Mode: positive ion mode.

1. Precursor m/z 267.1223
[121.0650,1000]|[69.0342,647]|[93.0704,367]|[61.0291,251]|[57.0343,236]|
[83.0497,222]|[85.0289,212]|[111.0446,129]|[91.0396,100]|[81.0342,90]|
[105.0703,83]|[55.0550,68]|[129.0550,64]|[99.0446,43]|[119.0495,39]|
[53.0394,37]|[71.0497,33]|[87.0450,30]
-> Ion formula C14H19O5+; adduct and structure open. tR 764 s.
Annotated peaks: 129.0550: C6H9O3+ | 121.0650: C8H9O+ | 111.0446: C6H7O2+ | 105.0703: C8H9+ | 99.0446: C5H7O2+ | 93.0704: C7H9+ | 91.0396: C3H7O3+ | 85.0289: C4H5O2+ | 83.0497: C5H7O+ | 81.0342: C5H5O+ | 69.0342: C4H5O+ | 61.0291: C2H5O2+ | 57.0343: C3H5O+ | 55.0550: C4H7+
Ranked candidates for C14H20O6 [M+H-H2O]+: Cc1ccc(C2OC(CO)C(O)C(C(O)CO)O2)cc1: 0.06 | Cc1ccc(C2OCC(O)C(C(O)C(O)CO)O2)cc1: 0.06 | none of these: 0.88

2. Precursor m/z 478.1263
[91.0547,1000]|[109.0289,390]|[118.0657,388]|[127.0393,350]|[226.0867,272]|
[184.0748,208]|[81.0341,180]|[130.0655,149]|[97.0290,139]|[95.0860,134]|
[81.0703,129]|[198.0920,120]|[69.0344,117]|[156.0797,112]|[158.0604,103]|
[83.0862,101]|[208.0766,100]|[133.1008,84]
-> Ion formula C22H25NO9P+; adduct and structure open. Class: Indoles and derivatives. tR 670 s.
Annotated peaks: 226.0867: C14H12NO2+ | 208.0766: C14H10NO+ | 198.0920: C13H12NO+ | 158.0604: C10H8NO+ | 156.0797: C4H15NO3P+ | 133.1008: C10H13+ | 130.0655: C9H8N+ | 127.0393: C6H7O3+ | 118.0657: C8H8N+ | 109.0289: C6H5O2+ | 97.0290: C5H5O2+ | 95.0860: C7H11+ | 91.0547: C7H7+ | 83.0862: C6H11+ | 81.0703: C6H9+ | 81.0341: C5H5O+ | 69.0344: C4H5O+

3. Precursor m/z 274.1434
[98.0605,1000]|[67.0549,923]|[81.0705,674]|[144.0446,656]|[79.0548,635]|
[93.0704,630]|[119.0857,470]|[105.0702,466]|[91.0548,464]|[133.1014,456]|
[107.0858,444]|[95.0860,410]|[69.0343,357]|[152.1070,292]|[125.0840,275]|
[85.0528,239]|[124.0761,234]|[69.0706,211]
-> Ion C16H20NO3+, likely [M+H]+ of C16H19NO3; structure open. tR 737 s.
Annotated peaks: 152.1070: C9H14NO+ | 144.0446: C9H6NO+ | 133.1014: C10H13+ | 124.0761: C7H10NO+ | 119.0857: C9H11+ | 107.0858: C8H11+ | 105.0702: C8H9+ | 98.0605: C5H8NO+ | 95.0860: C7H11+ | 93.0704: C7H9+ | 91.0548: C7H7+ | 81.0705: C6H9+ | 79.0548: C6H7+ | 69.0706: C5H9+ | 69.0343: C4H5O+ | 67.0549: C5H7+

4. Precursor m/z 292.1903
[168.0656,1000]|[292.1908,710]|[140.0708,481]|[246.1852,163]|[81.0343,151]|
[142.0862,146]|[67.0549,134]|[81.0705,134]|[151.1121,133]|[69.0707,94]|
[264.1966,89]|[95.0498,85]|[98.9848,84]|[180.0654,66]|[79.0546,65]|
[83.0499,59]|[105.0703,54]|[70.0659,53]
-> Ion formula C17H26NO3+; adduct and structure open. tR 787 s.
Annotated peaks: 292.1908: C17H26NO3+ precursor | 264.1966: C16H26NO2+ (loss of CO) | 246.1852: C16H24NO+ (loss of CH2O2) | 180.0654: C9H10NO3+ | 168.0656: C8H10NO3+ | 151.1121: C10H15O+ | 142.0862: C7H12NO2+ | 140.0708: C7H10NO2+ | 105.0703: C8H9+ | 95.0498: C6H7O+ | 83.0499: C5H7O+ | 81.0705: C6H9+ | 81.0343: C5H5O+ | 79.0546: C6H7+ | 70.0659: C4H8N+ | 69.0707: C5H9+ | 67.0549: C5H7+
Ranked candidates for C17H25NO3 [M+H]+: CCCCCC=CC=CC(O)=C1C(=O)C(CC)N(C)C1=O (in silico): 0.10 | none of these: 0.90

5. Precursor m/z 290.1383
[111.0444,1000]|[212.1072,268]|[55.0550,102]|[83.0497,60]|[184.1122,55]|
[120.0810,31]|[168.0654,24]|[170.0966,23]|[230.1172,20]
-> Ion C16H20NO4+, likely [M+H]+ of C16H19NO4; structure open. tR 733 s.
Annotated peaks: 212.1072: C14H14NO+ (loss of C2H6O3) | 184.1122: C13H14N+ | 111.0444: C6H7O2+ | 83.0497: C5H7O+ | 55.0550: C4H7+
Ranked candidates for C16H19NO4 [M+H]+: COC(=O)C(Cc1ccccc1)NCc1ccc(CO)o1 (in silico): 0.08 | COC(=O)c1cc(NCc2ccc(CO)o2)cc(C)c1C: 0.04 | none of these: 0.88

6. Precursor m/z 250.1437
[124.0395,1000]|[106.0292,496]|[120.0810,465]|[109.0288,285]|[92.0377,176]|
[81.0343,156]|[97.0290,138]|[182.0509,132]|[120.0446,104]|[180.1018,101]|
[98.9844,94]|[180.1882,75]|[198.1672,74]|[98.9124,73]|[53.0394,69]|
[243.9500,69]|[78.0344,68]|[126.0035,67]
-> Ion formula C14H20NO3+; adduct and structure open. tR 634 s.
Annotated peaks: 180.1018: C10H14NO2+ (loss of C4H6O) | 124.0395: C6H6NO2+ | 120.0810: C8H10N+ | 120.0446: C7H6NO+ | 109.0288: C6H5O2+ | 106.0292: C6H4NO+ | 97.0290: C5H5O2+ | 81.0343: C5H5O+ | 78.0344: C5H4N+ | 53.0394: C4H5+

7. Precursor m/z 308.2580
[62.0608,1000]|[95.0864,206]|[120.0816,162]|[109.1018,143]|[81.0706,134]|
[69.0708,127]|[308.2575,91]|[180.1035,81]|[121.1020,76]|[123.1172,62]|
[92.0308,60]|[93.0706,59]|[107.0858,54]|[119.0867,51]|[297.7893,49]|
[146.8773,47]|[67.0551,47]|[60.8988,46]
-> Lipid: NAE 17:3 (C19H33NO2, [M+H]+). tR 732 s.
Annotated peaks: 308.2575: C19H34NO2+ precursor | 123.1172: C9H15+ | 121.1020: C9H13+ | 120.0816: C8H10N+ | 119.0867: C9H11+ | 109.1018: C8H13+ | 107.0858: C8H11+ | 95.0864: C7H11+ | 93.0706: C7H9+ | 81.0706: C6H9+ | 69.0708: C5H9+ | 67.0551: C5H7+ | 62.0608: C2H8NO+

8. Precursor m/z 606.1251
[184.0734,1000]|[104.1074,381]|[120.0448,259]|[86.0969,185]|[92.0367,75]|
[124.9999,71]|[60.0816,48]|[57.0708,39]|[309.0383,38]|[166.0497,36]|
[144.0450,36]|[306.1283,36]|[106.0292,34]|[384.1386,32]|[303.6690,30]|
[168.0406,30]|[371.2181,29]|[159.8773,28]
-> Ion formula C27H26N3NaO10P+; adduct and structure open. Class: Indoles and derivatives. This ion alone may not settle the call. tR 632 s.
Annotated peaks: 120.0448: C7H6NO+ | 104.1074: C5H14NO+ | 86.0969: C5H12N+ | 60.0816: C3H10N+

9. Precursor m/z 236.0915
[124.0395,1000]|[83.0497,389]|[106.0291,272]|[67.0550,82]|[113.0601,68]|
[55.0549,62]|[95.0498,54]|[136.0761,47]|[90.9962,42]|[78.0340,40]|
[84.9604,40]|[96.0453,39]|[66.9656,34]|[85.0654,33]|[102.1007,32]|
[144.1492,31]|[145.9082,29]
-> Ion formula C12H14NO4+; adduct and structure open. tR 658 s.
Annotated peaks: 136.0761: C8H10NO+ | 124.0395: C6H6NO2+ | 113.0601: C6H9O2+ | 106.0291: C6H4NO+ | 95.0498: C6H7O+ | 83.0497: C5H7O+ | 78.0340: C5H4N+ | 67.0550: C5H7+ | 55.0549: C4H7+

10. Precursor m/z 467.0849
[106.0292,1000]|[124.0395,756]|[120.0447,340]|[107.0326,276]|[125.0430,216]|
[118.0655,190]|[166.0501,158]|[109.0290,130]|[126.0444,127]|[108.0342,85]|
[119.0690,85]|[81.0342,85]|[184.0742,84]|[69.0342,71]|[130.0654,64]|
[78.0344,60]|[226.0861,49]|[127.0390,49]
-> Ion formula C19H20N2O10P+; adduct and structure open. tR 633 s.
Annotated peaks: 226.0861: C14H12NO2+ | 166.0501: C8H8NO3+ | 130.0654: C9H8N+ | 127.0390: C6H7O3+ | 124.0395: C6H6NO2+ | 120.0447: C7H6NO+ | 118.0655: C8H8N+ | 109.0290: C6H5O2+ | 106.0292: C6H4NO+ | 81.0342: C5H5O+ | 78.0344: C5H4N+ | 69.0342: C4H5O+

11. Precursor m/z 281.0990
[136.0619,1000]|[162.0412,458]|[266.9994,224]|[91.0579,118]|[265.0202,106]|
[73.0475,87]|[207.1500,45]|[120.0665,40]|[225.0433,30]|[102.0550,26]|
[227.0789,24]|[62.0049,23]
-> Ion C10H13N6O4+, likely [M+H]+ of C10H12N6O4; structure open. tR 633 s.
Annotated peaks: 162.0412: C6H4N5O+ | 136.0619: C5H6N5+ | 120.0665: C4H10NO3+
Ranked candidates for C10H12N6O4 [M+H]+: 3-hydroxy-2-(7H-purin-6-ylcarbamoylamino)butanoic acid, CC(O)C(NC(=O)Nc1ncnc2nc[nH]c12)C(=O)O: 0.48 | none of these: 0.52

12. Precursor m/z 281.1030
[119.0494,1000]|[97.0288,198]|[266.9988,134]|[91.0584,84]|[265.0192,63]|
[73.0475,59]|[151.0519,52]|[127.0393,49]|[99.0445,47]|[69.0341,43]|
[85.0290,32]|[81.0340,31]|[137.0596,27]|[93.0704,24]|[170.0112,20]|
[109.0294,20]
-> Ion formula C14H17O6+; adduct and structure open. tR 764 s.
Annotated peaks: 127.0393: C6H7O3+ | 119.0494: C8H7O+ | 99.0445: C5H7O2+ | 97.0288: C5H5O2+ | 69.0341: C4H5O+

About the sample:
Organism: Caenorhabditis elegans
Acquired on: Q Exactive HF
Method: MS2 acquisition: prm
Material: worm body (endo-metabolome)
Genotype: wild type (N2)
Title: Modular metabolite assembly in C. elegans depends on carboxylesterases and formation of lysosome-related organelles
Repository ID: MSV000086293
